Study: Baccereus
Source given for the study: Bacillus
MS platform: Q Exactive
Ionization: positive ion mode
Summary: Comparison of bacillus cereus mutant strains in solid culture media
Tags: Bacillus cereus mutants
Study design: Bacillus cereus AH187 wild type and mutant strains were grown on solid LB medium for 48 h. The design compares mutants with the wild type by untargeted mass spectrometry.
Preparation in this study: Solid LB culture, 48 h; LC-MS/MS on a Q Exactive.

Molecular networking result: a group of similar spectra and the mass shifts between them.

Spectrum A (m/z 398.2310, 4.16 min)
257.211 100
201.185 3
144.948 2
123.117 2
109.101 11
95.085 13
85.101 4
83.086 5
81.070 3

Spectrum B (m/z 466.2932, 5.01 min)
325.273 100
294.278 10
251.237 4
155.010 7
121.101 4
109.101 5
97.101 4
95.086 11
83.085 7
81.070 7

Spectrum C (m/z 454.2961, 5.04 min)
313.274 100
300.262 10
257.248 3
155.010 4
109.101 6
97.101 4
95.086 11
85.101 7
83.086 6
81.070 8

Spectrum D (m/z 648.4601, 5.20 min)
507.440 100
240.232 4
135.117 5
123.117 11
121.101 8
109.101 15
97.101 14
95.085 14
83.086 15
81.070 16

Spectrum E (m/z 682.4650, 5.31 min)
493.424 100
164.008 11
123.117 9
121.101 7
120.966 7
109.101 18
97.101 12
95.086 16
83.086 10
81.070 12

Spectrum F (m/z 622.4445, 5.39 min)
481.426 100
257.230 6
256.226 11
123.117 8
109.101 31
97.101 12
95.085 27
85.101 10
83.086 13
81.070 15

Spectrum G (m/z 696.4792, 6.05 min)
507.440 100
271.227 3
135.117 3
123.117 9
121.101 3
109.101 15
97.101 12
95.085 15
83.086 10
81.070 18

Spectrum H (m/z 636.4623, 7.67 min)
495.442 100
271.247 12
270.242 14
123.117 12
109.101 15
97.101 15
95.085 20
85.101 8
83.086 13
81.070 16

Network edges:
H - F: 14.018 (+CH2)
D - H: 11.998 (+C)
H - C: 182.166 (+C12H22O)
F - A: 224.214 (+C15H28O)
G - D: 48.019 (+CH4O2)
D - B: 182.167 (+C12H22O)
G - E: 14.014 (+CH2)

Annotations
H: PE 28:0, C33H66NO8P, [M+H]+; phosphatidylethanolamine by its class-specific fragments. Only the total of carbons and double bonds is known.
F: Lipid: PE 27:0 (C32H64NO8P, [M+H]+). Only the total of carbons and double bonds is known.
D: Lipid: PE 29:1 (C34H66NO8P, [M+H]+). Sum composition; the individual chains are not resolved.
C: Ion formula C21H45NO7P+; adduct and structure open. Likely class: Glycerophospholipids.
A: lysophosphatidylethanolamine; LPE 12:0; C17H36NO7P; [M+H]+.
G: Assigned ions: 507.440 C32H59O4+, 109.101 C8H13+, 97.101 C7H13+, 95.085 C7H11+, 83.086 C6H11+, 81.070 C6H9+. Lipid: PG 29:1 (C35H67O10P, [M+NH4]+). Sum composition; the individual chains are not resolved.
B: lysophosphatidylethanolamine; LPE 17:1; C22H44NO7P; [M+H]+. Double-bond position and branching are not determined.
E: [M+NH4]+ of PG 28:1, C34H65O10P (rule-based lipid annotation). Only the total of carbons and double bonds is known.
